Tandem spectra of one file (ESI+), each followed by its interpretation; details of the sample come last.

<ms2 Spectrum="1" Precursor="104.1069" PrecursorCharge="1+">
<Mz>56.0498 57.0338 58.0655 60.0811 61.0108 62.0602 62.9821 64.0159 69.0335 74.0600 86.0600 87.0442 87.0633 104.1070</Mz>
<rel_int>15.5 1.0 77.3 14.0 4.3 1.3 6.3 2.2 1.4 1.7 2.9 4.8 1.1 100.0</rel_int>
<annotation>"C3H6N+ loss of C2H8O" "" "C3H8N+ loss of C2H6O" "C3H10N+ loss of C2H4O" "" "" "" "" "" "" "" "" "" "precursor"</annotation>
</ms2>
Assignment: Composition C5H14NO+; not identified further. Likely class: Organonitrogen compounds. Estimated probability 1.00. RT 475 s.

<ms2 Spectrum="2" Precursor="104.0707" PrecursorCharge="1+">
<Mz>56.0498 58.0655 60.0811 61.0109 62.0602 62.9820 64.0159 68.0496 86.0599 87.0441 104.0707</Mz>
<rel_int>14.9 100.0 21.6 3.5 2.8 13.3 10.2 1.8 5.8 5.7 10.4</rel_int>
<annotation>"C3H6N+ loss of CH4O2" "C3H8N+ loss of CH2O2" "C3H10N+ loss of CO2" "" "" "" "" "" "C4H8NO+ loss of H2O" "C4H7O2+ loss of NH3" "precursor"</annotation>
</ms2>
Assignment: Likely formula C4H9NO2 ([M+H]+, ion C4H10NO2+). Estimated probability 0.85. RT 481 s.

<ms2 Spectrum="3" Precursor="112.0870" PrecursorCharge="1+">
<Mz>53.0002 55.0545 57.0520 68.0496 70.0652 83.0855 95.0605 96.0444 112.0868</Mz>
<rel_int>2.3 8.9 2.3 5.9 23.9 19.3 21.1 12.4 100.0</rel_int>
<annotation>"" "C4H7+ loss of CH3N3" "" "C4H6N+ loss of CH4N2" "C4H8N+ loss of CH2N2" "" "C5H7N2+ loss of NH3" "" "precursor"</annotation>
</ms2>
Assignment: Likely formula C5H9N3 ([M+H]+, ion C5H10N3+). Estimated probability 0.97. RT 566 s.
Ranked candidates for C5H9N3 [M+H]+: 0.23 2,5-dihydropyrrole-1-carboximidamide, N=C(N)N1CC=CC1 | 0.13 5-imino-3,4-dihydro-2H-pyridin-6-amine, N=C1CCCN=C1N | 0.07 6-methyl-4,5-dihydropyrimidin-2-amine, CC1=NC(N)=NCC1 | 0.57 none of these

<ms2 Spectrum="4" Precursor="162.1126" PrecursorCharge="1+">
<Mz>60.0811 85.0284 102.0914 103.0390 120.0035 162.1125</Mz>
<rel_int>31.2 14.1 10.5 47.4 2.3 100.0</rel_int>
<annotation>"C3H10N+" "C4H5O2+ loss of C3H11NO" "C5H12NO+ loss of C2H4O2" "C4H7O3+ loss of C3H9N" "" "precursor"</annotation>
</ms2>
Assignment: Composition C7H16NO3+; not identified further. Estimated probability 1.00. RT 520 s.

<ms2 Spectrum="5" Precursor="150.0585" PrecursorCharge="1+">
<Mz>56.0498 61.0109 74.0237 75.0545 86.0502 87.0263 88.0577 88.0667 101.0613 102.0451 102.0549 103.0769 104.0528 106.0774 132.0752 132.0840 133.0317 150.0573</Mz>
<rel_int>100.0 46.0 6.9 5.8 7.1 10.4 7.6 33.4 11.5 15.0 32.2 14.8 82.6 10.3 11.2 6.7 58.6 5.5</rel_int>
<annotation>"C3H6N+ loss of C2H6O2S" "C2H5S+ loss of C3H7NO2" "C2H4NO2+ loss of C3H8S" "" "" "C4H7S+ loss of CH5NO2" "" "" "" "" "C4H8NO2+ loss of CH4S" "" "C4H10NS+ loss of CH2O2" "" "" "" "C5H9O2S+ loss of NH3" "precursor"</annotation>
</ms2>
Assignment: Level 3: C5H11NO2S | [M+H]+ | Methionine or isomer | C(CSC)C(N)C(=O)O. RT 483 s.

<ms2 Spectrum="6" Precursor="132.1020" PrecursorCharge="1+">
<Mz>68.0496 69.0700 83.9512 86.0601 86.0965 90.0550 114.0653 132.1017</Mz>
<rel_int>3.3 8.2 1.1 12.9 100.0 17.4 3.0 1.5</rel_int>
<annotation>"" "C5H9+ loss of CH5NO2" "" "C4H8NO+ loss of C2H6O" "C5H12N+ loss of CH2O2" "C3H8NO2+ loss of C3H6" "" "precursor"</annotation>
</ms2>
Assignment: Likely formula C6H13NO2 ([M+H]+, ion C6H14NO2+). Estimated probability 0.97. RT 520 s.
Ranked candidates for C6H13NO2 [M+H]+: 0.27 Leucine, CC(C)CC(N)C(=O)O | 0.06 Isoleucine, CCC(C)C(N)C(=O)O | 0.67 none of these

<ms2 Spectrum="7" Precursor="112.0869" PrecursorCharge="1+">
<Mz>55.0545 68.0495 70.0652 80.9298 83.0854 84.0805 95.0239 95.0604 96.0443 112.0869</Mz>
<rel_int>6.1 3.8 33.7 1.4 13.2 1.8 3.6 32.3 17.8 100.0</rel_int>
<annotation>"C4H7+ loss of CH3N3" "C4H6N+ loss of CH4N2" "C4H8N+ loss of CH2N2" "" "" "" "" "C5H7N2+ loss of NH3" "" "precursor"</annotation>
</ms2>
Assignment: Likely formula C5H9N3 ([M+H]+, ion C5H10N3+). Estimated probability 0.97. RT 472 s.
Ranked candidates for C5H9N3 [M+H]+: 0.23 2,5-dihydropyrrole-1-carboximidamide, N=C(N)N1CC=CC1 | 0.13 5-imino-3,4-dihydro-2H-pyridin-6-amine, N=C1CCCN=C1N | 0.07 6-methyl-4,5-dihydropyrimidin-2-amine, CC1=NC(N)=NCC1 | 0.57 none of these

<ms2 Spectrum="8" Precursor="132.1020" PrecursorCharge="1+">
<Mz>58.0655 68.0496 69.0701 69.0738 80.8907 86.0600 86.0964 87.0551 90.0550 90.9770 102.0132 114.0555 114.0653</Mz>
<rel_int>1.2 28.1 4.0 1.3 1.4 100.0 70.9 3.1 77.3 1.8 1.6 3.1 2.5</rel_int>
<annotation>"" "C4H6N+ loss of C2H8O2" "C5H9+ loss of CH5NO2" "" "" "C4H8NO+ loss of C2H6O" "C5H12N+ loss of CH2O2" "" "C3H8NO2+ loss of C3H6" "" "" "" ""</annotation>
</ms2>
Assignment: Likely formula C6H13NO2 ([M+H]+, ion C6H14NO2+). Estimated probability 0.99. RT 508 s.
Ranked candidates for C6H13NO2 [M+H]+: 0.06 2-(propan-2-ylamino)propanoic acid, CC(C)NC(C)C(=O)O | 0.05 Leucine, CC(C)CC(N)C(=O)O | 0.04 Isoleucine, CCC(C)C(N)C(=O)O | 0.85 none of these

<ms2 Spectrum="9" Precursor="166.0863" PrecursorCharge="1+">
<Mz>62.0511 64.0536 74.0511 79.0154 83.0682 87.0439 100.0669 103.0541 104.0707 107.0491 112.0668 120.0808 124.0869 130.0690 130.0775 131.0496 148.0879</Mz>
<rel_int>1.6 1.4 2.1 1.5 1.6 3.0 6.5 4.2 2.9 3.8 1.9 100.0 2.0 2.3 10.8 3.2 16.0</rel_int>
<annotation>"" "" "" "" "" "" "" "C8H7+ loss of CH5NO2" "" "" "" "C8H10N+ loss of CH2O2" "" "" "" "" ""</annotation>
</ms2>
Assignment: Composition C9H12NO2+; not identified further. Estimated probability 1.00. RT 483 s.
Ranked candidates: 0.23 Cinnamic acid, O=C(O)C=Cc1ccccc1 as [M+NH4]+ | 0.08 Phenylalanine, NC(Cc1ccccc1)C(=O)O as [M+H]+ | 0.69 none of these

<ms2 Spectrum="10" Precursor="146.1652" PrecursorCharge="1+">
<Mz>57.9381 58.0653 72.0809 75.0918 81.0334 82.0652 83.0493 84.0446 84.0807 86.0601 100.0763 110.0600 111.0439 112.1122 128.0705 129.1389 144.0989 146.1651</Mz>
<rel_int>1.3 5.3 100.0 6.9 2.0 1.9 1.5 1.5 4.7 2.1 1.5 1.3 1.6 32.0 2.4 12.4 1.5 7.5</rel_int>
<annotation>"" "C3H8N+ loss of C4H12N2" "C4H10N+ loss of C3H10N2" "C3H11N2+ loss of C4H9N" "" "" "" "" "" "" "" "" "" "" "" "C7H17N2+ loss of NH3" "" "precursor"</annotation>
</ms2>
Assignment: Level 2: spermidine | C7H19N3 | [M+H]+ | NCCCCNCCCN. RT 450 s.

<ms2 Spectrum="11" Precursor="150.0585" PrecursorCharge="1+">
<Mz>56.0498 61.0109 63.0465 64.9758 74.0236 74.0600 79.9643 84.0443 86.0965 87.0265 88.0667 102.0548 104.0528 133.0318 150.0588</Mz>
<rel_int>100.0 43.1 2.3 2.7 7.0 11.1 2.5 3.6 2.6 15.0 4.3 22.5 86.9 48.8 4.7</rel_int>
<annotation>"C3H6N+ loss of C2H6O2S" "C2H5S+ loss of C3H7NO2" "" "" "C2H4NO2+ loss of C3H8S" "C3H8NO+ loss of C2H4OS" "" "C4H6NO+ loss of CH6OS" "" "C4H7S+ loss of CH5NO2" "" "C4H8NO2+ loss of CH4S" "C4H10NS+ loss of CH2O2" "C5H9O2S+ loss of NH3" "precursor"</annotation>
</ms2>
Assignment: [M+H]+ of Methionine (C5H11NO2S); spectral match. CSCCC(N)C(=O)O No standard was run, so an isomer is possible. RT 460 s.

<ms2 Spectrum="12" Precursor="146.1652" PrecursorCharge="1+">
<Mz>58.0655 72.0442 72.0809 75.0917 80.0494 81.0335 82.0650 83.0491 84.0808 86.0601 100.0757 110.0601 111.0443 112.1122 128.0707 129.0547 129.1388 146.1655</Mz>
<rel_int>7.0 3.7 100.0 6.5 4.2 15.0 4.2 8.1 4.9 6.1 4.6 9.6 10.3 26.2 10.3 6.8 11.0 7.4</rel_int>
<annotation>"C3H8N+ loss of C4H12N2" "" "C4H10N+ loss of C3H10N2" "C3H11N2+ loss of C4H9N" "" "" "" "" "" "" "" "" "" "" "" "" "C7H17N2+ loss of NH3" "precursor"</annotation>
</ms2>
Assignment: spermidine, NCCCCNCCCN or a close isomer (C7H19N3, [M+H]+). Estimated probability 0.90. RT 464 s.
Ranked candidates for C7H19N3 [M+H]+: 0.45 spermidine, NCCCCNCCCN | 0.55 none of these

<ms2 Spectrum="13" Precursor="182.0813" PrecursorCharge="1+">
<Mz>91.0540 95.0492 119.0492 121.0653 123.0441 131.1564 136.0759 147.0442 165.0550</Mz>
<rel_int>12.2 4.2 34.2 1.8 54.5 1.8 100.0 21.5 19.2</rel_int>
<annotation>"C7H7+ loss of C2H5NO3" "C6H7O+ loss of C3H5NO2" "C8H7O+ loss of CH5NO2" "" "C7H7O2+ loss of C2H5NO" "" "C8H10NO+ loss of CH2O2" "C9H7O2+ loss of H2O + NH3" "C9H9O3+ loss of NH3"</annotation>
</ms2>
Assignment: Tyrosine, C9H11NO3, [M+H]+, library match (level 2). SMILES NC(Cc1ccc(O)cc1)C(=O)O. RT 442 s.

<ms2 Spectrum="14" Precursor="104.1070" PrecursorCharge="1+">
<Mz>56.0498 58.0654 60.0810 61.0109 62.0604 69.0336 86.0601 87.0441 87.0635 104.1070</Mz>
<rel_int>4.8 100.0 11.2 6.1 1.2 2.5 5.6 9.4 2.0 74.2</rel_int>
<annotation>"C3H6N+ loss of C2H8O" "C3H8N+ loss of C2H6O" "C3H10N+ loss of C2H4O" "" "" "" "" "" "" "precursor"</annotation>
</ms2>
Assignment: Composition C5H14NO+; not identified further. Likely class: Organonitrogen compounds. Estimated probability 1.00. RT 462 s.

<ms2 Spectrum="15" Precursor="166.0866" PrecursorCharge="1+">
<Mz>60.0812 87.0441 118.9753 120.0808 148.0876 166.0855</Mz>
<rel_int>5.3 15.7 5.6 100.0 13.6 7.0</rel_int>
<annotation>"" "C4H7O2+ loss of C5H5N" "" "C8H10N+ loss of CH2O2" "" "precursor"</annotation>
</ms2>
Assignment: Likely formula C9H11NO2 ([M+H]+, ion C9H12NO2+). Estimated probability 0.93. RT 553 s.
Ranked candidates for C9H11NO2 [M+H]+: 0.11 Atrolactamide, CC(O)(C(N)=O)c1ccccc1 | 0.89 none of these

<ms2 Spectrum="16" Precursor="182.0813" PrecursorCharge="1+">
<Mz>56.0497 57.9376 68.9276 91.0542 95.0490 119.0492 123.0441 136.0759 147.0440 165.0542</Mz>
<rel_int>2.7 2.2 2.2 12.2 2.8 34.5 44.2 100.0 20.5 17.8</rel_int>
<annotation>"" "" "" "C7H7+ loss of C2H5NO3" "C6H7O+ loss of C3H5NO2" "C8H7O+ loss of CH5NO2" "C7H7O2+ loss of C2H5NO" "C8H10NO+ loss of CH2O2" "C9H7O2+ loss of H2O + NH3" "C9H9O3+ loss of NH3"</annotation>
</ms2>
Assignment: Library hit: Tyrosine; C9H11NO3; [M+H]+; C(c1ccc(O)cc1)C(N)C(=O)O. RT 454 s.

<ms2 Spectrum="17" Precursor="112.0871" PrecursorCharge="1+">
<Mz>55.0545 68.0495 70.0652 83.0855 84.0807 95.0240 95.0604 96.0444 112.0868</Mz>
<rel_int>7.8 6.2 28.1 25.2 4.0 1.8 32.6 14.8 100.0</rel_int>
<annotation>"C4H7+ loss of CH3N3" "C4H6N+ loss of CH4N2" "C4H8N+ loss of CH2N2" "" "" "" "C5H7N2+ loss of NH3" "" "precursor"</annotation>
</ms2>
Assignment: Likely formula C5H9N3 ([M+H]+, ion C5H10N3+). Estimated probability 0.97. RT 594 s.
Ranked candidates for C5H9N3 [M+H]+: 0.23 2,5-dihydropyrrole-1-carboximidamide, N=C(N)N1CC=CC1 | 0.13 5-imino-3,4-dihydro-2H-pyridin-6-amine, N=C1CCCN=C1N | 0.07 6-methyl-4,5-dihydropyrimidin-2-amine, CC1=NC(N)=NCC1 | 0.57 none of these

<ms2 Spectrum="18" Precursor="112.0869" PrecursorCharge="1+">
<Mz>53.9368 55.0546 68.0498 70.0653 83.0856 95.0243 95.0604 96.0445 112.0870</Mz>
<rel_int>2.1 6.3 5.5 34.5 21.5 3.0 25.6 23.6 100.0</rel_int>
<annotation>"" "C4H7+ loss of CH3N3" "C4H6N+ loss of CH4N2" "C4H8N+ loss of CH2N2" "" "" "C5H7N2+ loss of NH3" "" "precursor"</annotation>
</ms2>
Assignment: Likely formula C5H9N3 ([M+H]+, ion C5H10N3+). Estimated probability 0.97. RT 522 s.
Ranked candidates for C5H9N3 [M+H]+: 0.23 2,5-dihydropyrrole-1-carboximidamide, N=C(N)N1CC=CC1 | 0.13 5-imino-3,4-dihydro-2H-pyridin-6-amine, N=C1CCCN=C1N | 0.07 6-methyl-4,5-dihydropyrimidin-2-amine, CC1=NC(N)=NCC1 | 0.57 none of these

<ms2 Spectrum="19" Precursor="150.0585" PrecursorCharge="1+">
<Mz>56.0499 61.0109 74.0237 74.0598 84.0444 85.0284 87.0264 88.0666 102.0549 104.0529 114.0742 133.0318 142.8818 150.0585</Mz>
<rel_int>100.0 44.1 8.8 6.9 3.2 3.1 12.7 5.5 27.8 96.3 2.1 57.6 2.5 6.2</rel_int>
<annotation>"C3H6N+ loss of C2H6O2S" "C2H5S+ loss of C3H7NO2" "C2H4NO2+ loss of C3H8S" "C3H8NO+ loss of C2H4OS" "C4H6NO+ loss of CH6OS" "C4H5O2+ loss of CH7NS" "C4H7S+ loss of CH5NO2" "" "C4H8NO2+ loss of CH4S" "C4H10NS+ loss of CH2O2" "" "C5H9O2S+ loss of NH3" "" "precursor"</annotation>
</ms2>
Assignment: Putatively Methionine (C5H11NO2S, [M+H]+): NC(CCSC)C(=O)O A positional isomer or stereoisomer could give the same spectrum. RT 471 s.

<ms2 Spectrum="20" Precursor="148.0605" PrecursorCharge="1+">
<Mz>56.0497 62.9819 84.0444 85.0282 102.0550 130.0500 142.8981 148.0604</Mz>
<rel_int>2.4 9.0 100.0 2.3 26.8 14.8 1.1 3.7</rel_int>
<annotation>"C3H6N+ loss of C2H4O4" "" "C4H6NO+ loss of CH2O2 + H2O" "C4H5O2+ loss of CH5NO2" "C4H8NO2+ loss of CH2O2" "C5H8NO3+ loss of H2O" "" "precursor"</annotation>
</ms2>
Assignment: Level 2: glutamic acid | C5H9NO4 | [M+H]+ | NC(CCC(=O)O)C(=O)O. RT 568 s.

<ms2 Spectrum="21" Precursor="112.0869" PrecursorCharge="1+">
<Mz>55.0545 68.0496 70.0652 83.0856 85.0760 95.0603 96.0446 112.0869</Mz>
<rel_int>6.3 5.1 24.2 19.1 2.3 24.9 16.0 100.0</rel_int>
<annotation>"C4H7+ loss of CH3N3" "C4H6N+ loss of CH4N2" "C4H8N+ loss of CH2N2" "" "C4H9N2+ loss of HCN" "C5H7N2+ loss of NH3" "" "precursor"</annotation>
</ms2>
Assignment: Likely formula C5H9N3 ([M+H]+, ion C5H10N3+). Estimated probability 0.97. RT 536 s.
Ranked candidates for C5H9N3 [M+H]+: 0.23 2,5-dihydropyrrole-1-carboximidamide, N=C(N)N1CC=CC1 | 0.13 5-imino-3,4-dihydro-2H-pyridin-6-amine, N=C1CCCN=C1N | 0.07 6-methyl-4,5-dihydropyrimidin-2-amine, CC1=NC(N)=NCC1 | 0.57 none of these

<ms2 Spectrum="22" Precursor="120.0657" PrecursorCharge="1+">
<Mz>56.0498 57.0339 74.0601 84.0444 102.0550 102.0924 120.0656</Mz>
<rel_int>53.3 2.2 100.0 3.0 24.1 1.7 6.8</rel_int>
<annotation>"C3H6N+ loss of CH2O2 + H2O" "" "C3H8NO+ loss of CH2O2" "" "C4H8NO2+ loss of H2O" "" "precursor"</annotation>
</ms2>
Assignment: Likely formula C4H9NO3 ([M+H]+, ion C4H10NO3+). Estimated probability 1.00. RT 508 s.

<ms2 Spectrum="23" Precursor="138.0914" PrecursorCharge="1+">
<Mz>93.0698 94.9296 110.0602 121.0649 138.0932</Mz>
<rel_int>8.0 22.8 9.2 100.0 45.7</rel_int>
<annotation>"C7H9+ loss of CH3NO" "" "C6H8NO+ loss of C2H4" "C8H9O+ loss of NH3" ""</annotation>
</ms2>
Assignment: Composition C8H12NO+; not identified further. Estimated probability 1.00. RT 452 s.

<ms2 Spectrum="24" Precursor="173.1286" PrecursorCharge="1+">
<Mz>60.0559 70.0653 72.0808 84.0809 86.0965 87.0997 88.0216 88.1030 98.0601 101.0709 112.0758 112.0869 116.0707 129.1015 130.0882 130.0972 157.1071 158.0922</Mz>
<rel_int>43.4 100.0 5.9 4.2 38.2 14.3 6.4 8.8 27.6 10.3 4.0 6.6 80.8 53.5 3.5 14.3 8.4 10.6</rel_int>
<annotation>"" "C4H8N+" "C4H10N+" "C5H10N+ loss of C3H7NO2" "C5H12N+ loss of C3H5NO2" "" "" "" "C5H8NO+ loss of C3H9NO" "C4H9N2O+ loss of C4H8O" "" "" "C5H10NO2+ loss of C3H7N" "C6H13N2O+ loss of C2H4O" "" "" "" ""</annotation>
</ms2>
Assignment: Composition C8H17N2O2+; not identified further. Estimated probability 0.98. RT 443 s.

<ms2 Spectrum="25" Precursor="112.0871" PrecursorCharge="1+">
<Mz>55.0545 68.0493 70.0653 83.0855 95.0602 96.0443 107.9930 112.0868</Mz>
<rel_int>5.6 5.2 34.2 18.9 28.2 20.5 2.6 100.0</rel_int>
<annotation>"C4H7+ loss of CH3N3" "C4H6N+ loss of CH4N2" "C4H8N+ loss of CH2N2" "" "C5H7N2+ loss of NH3" "" "" "precursor"</annotation>
</ms2>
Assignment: Likely formula C5H9N3 ([M+H]+, ion C5H10N3+). Estimated probability 0.97. RT 485 s.
Ranked candidates for C5H9N3 [M+H]+: 0.23 2,5-dihydropyrrole-1-carboximidamide, N=C(N)N1CC=CC1 | 0.13 5-imino-3,4-dihydro-2H-pyridin-6-amine, N=C1CCCN=C1N | 0.07 6-methyl-4,5-dihydropyrimidin-2-amine, CC1=NC(N)=NCC1 | 0.57 none of these

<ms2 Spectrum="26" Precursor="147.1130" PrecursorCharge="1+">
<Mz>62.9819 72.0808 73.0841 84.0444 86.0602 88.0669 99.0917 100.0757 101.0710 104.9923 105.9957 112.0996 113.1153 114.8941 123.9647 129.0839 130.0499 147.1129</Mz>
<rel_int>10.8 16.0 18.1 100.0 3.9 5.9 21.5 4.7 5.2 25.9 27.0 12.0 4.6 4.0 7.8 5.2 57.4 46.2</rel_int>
<annotation>"" "C4H10N+ loss of C2H5NO2" "" "C4H6NO+ loss of C2H9NO" "" "" "C5H11N2+ loss of CH4O2" "C5H10NO+ loss of CH5NO" "C4H9N2O+ loss of C2H6O" "" "" "" "" "" "" "" "" "precursor"</annotation>
</ms2>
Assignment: Composition C6H15N2O2+; not identified further. Estimated probability 1.00. RT 588 s.

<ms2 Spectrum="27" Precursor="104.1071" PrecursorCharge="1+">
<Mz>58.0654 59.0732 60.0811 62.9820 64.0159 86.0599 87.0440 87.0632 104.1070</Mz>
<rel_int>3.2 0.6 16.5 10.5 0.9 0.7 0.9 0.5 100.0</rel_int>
<annotation>"C3H8N+ dimethyliminium" "" "C3H10N+ protonated trimethylamine" "" "" "" "" "" "precursor"</annotation>
</ms2>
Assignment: Choline, C[N+](C)(C)CCO; C5H14NO, [M]+. No standard was run. Likely class: Organonitrogen compounds. Estimated probability 0.92. RT 557 s.
Ranked candidates for C5H14NO [M]+: 0.92 Choline, C[N+](C)(C)CCO | 0.08 none of these

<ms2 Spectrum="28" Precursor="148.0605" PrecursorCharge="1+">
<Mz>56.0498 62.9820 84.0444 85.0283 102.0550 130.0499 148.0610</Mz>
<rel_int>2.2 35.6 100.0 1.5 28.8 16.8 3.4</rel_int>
<annotation>"C3H6N+ loss of C2H4O4" "" "C4H6NO+ loss of CH2O2 + H2O" "C4H5O2+ loss of CH5NO2" "C4H8NO2+ loss of CH2O2" "C5H8NO3+ loss of H2O" "precursor"</annotation>
</ms2>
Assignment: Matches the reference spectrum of glutamic acid. Formula C5H9NO4, ion [M+H]+, structure NC(CCC(=O)O)C(=O)O. RT 591 s.

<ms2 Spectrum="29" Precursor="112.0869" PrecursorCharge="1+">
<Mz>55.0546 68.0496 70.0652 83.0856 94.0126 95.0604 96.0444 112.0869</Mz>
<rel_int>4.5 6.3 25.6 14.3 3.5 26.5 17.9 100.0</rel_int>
<annotation>"C4H7+ loss of CH3N3" "C4H6N+ loss of CH4N2" "C4H8N+ loss of CH2N2" "" "" "C5H7N2+ loss of NH3" "" "precursor"</annotation>
</ms2>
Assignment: Likely formula C5H9N3 ([M+H]+, ion C5H10N3+). Estimated probability 0.97. RT 508 s.
Ranked candidates for C5H9N3 [M+H]+: 0.23 2,5-dihydropyrrole-1-carboximidamide, N=C(N)N1CC=CC1 | 0.13 5-imino-3,4-dihydro-2H-pyridin-6-amine, N=C1CCCN=C1N | 0.07 6-methyl-4,5-dihydropyrimidin-2-amine, CC1=NC(N)=NCC1 | 0.57 none of these

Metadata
Organism: Mus musculus
Acquired on: Q Exactive
Study design: Metabolomics of mouse bone marrow-derived macrophages grown with fully carbon-13 labeled glucose, in a study of hexokinase.
Material: bone marrow-derived macrophages
Method: Q Exactive; 13C6-glucose labelling
Project: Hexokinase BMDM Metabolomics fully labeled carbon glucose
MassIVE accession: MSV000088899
